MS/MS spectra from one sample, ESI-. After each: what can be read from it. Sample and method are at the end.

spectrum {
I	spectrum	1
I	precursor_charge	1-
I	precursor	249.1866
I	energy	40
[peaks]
145.0658; 3 | 160.0899; 25 (C11H12O-•) | 189.1666; 1 |
201.1294; 1 | 210.9861; 2 | 217.1600; 8 (C15H21O- (CH4O lost)) |
219.1760; 43 (C15H23O- (CH2O lost)) | 220.1795; 1 | 235.1299; 1 |
235.1707; 58 (C15H23O2- (CH2 lost)) | 235.1981; 2 | 235.2366; 1 |
236.1733; 1 | 249.1867; 100 (C16H25O2- precursor)
}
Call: Likely formula C16H26O2 ([M-H]-, ion C16H25O2-). Class: Benzene and substituted derivatives. (p = 0.99). RT 13.6 min.
Chance of each structure for C16H26O2 [M-H]-: 2,6-ditert-butyl-4-(methoxymethyl)phenol, COCc1cc(C(C)(C)C)c(O)c(C(C)(C)C)c1, p=0.24; 4-(methoxymethyl)-2,6-bis(2-methylpropyl)phenol, COCc1cc(CC(C)C)c(O)c(CC(C)C)c1, p=0.06; Cc1cc(C(C)(C)CC(C)(C)C)cc(CO)c1O, p=0.06; 2,6-di(butan-2-yl)-4-(methoxymethyl)phenol, CCC(C)c1cc(COC)cc(C(C)CC)c1O, p=0.04; other, p=0.60

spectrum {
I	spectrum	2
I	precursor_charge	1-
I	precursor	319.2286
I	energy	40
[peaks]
57.0347; 2 | 59.0141; 23 (C2H3O2-) | 69.0347; 3 (C4H5O-) |
97.0662; 3 | 107.0869; 5 (C8H11-) | 116.9292; 2 |
118.9274; 2 | 135.1182; 6 (C10H15- (C10H16O3 lost)) | 139.1133; 5 (C9H15O- (C11H16O2 lost)) |
141.0559; 8 | 142.9255; 3 | 153.1293; 3 (C10H17O- (C10H14O2 lost)) |
155.0721; 2 | 163.1134; 8 (C11H15O- (C9H16O2 lost)) | 167.1092; 2 |
177.1651; 5 | 179.1080; 46 (C11H15O2- (C9H16O lost)) | 203.1819; 4 (C15H23- (C5H8O3 lost)) |
207.1030; 3 (C12H15O3- (C8H16 lost)) | 208.1115; 3 | 219.1397; 1 |
221.1912; 2 | 240.1014; 4 | 257.2285; 20 (C19H29- (CH2O3 lost)) |
275.2375; 4 | 301.2182; 26 (C20H29O2- (H2O lost)) | 319.2285; 100 (C20H31O3- precursor)
}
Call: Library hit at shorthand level: FA 20:4;O | C20H32O3 | [M-H]-. The places of the oxygens and of any double bond are not determined. Class: fatty acid. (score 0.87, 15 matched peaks). RT 13.6 min.

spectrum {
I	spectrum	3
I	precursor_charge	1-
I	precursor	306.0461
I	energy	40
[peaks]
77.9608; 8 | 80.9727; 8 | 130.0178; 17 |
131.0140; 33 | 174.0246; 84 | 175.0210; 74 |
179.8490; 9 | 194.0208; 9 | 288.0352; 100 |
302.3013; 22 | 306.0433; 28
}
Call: Not annotated. RT 14.0 min.

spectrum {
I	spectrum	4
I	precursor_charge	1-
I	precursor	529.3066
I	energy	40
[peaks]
79.9576; 8 | 80.9653; 1 | 95.9528; 2 |
96.9604; 56 (HO4S-) | 122.9761; 3 (C2H3O4S-) | 167.0019; 2 |
529.3065; 100 (C24H49O10S- precursor)
}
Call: Likely formula C24H50O10S ([M-H]-, ion C24H49O10S-). Class: Organic sulfuric acids and derivatives. (p = 0.97). RT 14.2 min.
Chance of each structure for C24H50O10S [M-H]-: CCCCCCCCCCCCOCCOCCOCCOCCOCCOCCOS(=O)(=O)O, p=0.48; other, p=0.52

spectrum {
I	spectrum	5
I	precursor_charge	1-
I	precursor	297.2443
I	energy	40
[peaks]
59.0140; 1 (C2H3O2-) | 85.0659; 1 (C5H9O-) | 127.1133; 1 (C8H15O- (C10H18O2 lost)) |
141.1292; 1 (C9H17O- (C9H16O2 lost)) | 155.1083; 2 (C9H15O2- (C9H18O lost)) | 171.1030; 5 (C9H15O3- (C9H18 lost)) |
279.2338; 8 (C18H31O2- (H2O lost)) | 295.2280; 1 | 297.2441; 100 (C18H33O3- precursor)
}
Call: Ion formula C18H33O3-; adduct and structure open. Class: Fatty Acyls. (p = 1.00). RT 14.0 min.

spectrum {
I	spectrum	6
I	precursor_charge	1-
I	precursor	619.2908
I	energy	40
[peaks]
59.0139; 4 (C2H3O2-) | 78.9594; 54 (O3P-) | 96.9700; 11 (H2O4P-) |
152.9964; 77 (C3H6O5P-) | 171.0071; 3 | 223.0018; 7 (C6H8O7P-) |
241.0124; 21 (C6H10O8P-) | 259.0236; 2 | 259.2455; 3 |
303.2335; 28 (C20H31O2-) | 315.0494; 15 (C9H16O10P-) | 333.0594; 2 |
619.2897; 100 (C29H48O12P- precursor)
}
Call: Lipid: LPI 20:4 (C29H49O12P, [M-H]-). RT 14.2 min.

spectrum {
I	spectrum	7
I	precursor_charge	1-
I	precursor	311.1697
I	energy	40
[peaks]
79.9578; 2 | 183.0127; 29 (C8H7O3S- (C9H20 lost)) | 184.0196; 2 |
197.0285; 21 (C9H9O3S- (C8H18 lost)) | 198.0350; 1 | 216.0104; 1 |
302.2738; 1 | 311.1693; 100 (C17H27O3S- precursor)
}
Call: Likely formula C17H28O3S ([M-H]-, ion C17H27O3S-). Class: Benzene and substituted derivatives. (p = 0.96). RT 13.8 min.
Chance of each structure for C17H28O3S [M-H]-: 4-undecan-3-ylbenzenesulfonic acid, CCCCCCCCC(CC)c1ccc(S(=O)(=O)O)cc1, p=0.13; 4-undecan-6-ylbenzenesulfonic acid, CCCCCC(CCCCC)c1ccc(S(=O)(=O)O)cc1, p=0.11; C11-LAS, CCCCCCC(CCCC)c1ccc(S(=O)(=O)O)cc1, p=0.07; 4-undecan-2-ylbenzenesulfonic acid, CCCCCCCCCC(C)c1ccc(S(=O)(=O)O)cc1, p=0.07; other, p=0.62

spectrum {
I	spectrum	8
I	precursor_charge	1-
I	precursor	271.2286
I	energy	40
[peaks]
57.0347; 8 (C3H5O-) | 71.0505; 5 (C4H7O-) | 83.0505; 1 |
84.0219; 4 | 197.1918; 3 (C13H25O- (C3H6O2 lost)) | 223.2081; 1 |
225.2229; 33 (C15H29O- (CH2O2 lost)) | 235.2071; 7 (C16H27O- (2 H2O lost)) | 253.2180; 12 (C16H29O2- (H2O lost)) |
269.2137; 4 | 271.2288; 100 (C16H31O3- precursor)
}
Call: Ion formula C16H31O3-; adduct and structure open. Class: Fatty Acyls. (p = 1.00). RT 14.1 min.

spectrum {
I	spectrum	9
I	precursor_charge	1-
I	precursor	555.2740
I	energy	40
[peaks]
59.0141; 10 (C2H3O2-) | 78.9593; 16 (O3P-) | 124.8299; 3 |
152.9964; 22 (C3H6O5P-) | 163.1470; 3 | 170.1011; 3 |
171.0072; 4 | 229.1973; 8 (C17H25-) | 238.2570; 3 |
245.0451; 5 | 283.2442; 34 (C21H31-) | 299.8008; 3 |
302.2751; 7 | 302.3139; 6 | 327.2337; 100 (C22H31O2-) |
327.2758; 7 | 335.2326; 3 | 359.8759; 3 |
488.0050; 4 | 555.2757; 53 (C28H44O9P- precursor)
}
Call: [M-H]- of LPG 22:6, C28H45O9P (rule-based lipid annotation). RT 14.2 min.

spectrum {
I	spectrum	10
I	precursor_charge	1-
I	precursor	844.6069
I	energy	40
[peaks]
73.9467; 31 | 121.0944; 28 | 143.1203; 30 |
248.9618; 29 | 281.2477; 100 | 302.2978; 96 (C22H38-•) |
682.6761; 34 | 770.5734; 67 (C43H81NO8P- (C3H6O2 lost))
}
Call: phosphatidylcholine; PC 18:1_18:1; C44H84NO8P; [M+CH3COO]-. RT 14.0 min.

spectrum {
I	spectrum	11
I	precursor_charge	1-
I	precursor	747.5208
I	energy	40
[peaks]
72.9537; 20 | 78.9595; 32 (O3P-) | 106.1386; 17 |
152.9969; 36 (C3H6O5P-) | 255.2345; 58 (C16H31O2-) | 281.2495; 100 (C18H33O2-) |
283.2674; 21 | 302.2915; 54 | 442.4871; 21 |
715.0535; 21 | 747.5152; 51 (C40H76O10P- precursor)
}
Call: Lipid: PG 16:0_18:1 (C40H77O10P, [M-H]-). RT 14.0 min.

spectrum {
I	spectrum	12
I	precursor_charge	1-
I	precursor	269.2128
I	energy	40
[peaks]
71.0505; 20 (C4H7O- (C12H22O2 lost)) | 83.0506; 3 (C5H7O- (C11H22O2 lost)) | 197.1920; 3 (C13H25O- (C3H4O2 lost)) |
223.2075; 4 (C15H27O- (CH2O2 lost)) | 225.2230; 32 (C15H29O- (CO2 lost)) | 251.2025; 8 (C16H27O2- (H2O lost)) |
269.2132; 100 (C16H29O3- precursor)
}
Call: Ion formula C16H29O3-; adduct and structure open. Class: Fatty Acyls. (p = 1.00). RT 14.0 min.

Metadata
Species: Mus musculus
Instrument: Thermo Q Exactive HF hybrid Orbitrap
This injection: material: anterior cingulate cortex; genotype: Shank3b knockout; sample source: Anterior Cingulate Cortex; treatment: KO; chromatography: Reversed phase; Thermo Hypersil GOLD aQ (100 x 2.1mm,1.9um)
Data set: Metabolic analysis of Anterior Cingulate Cortex in two Autism Spectrum Disorder mouse models
Repository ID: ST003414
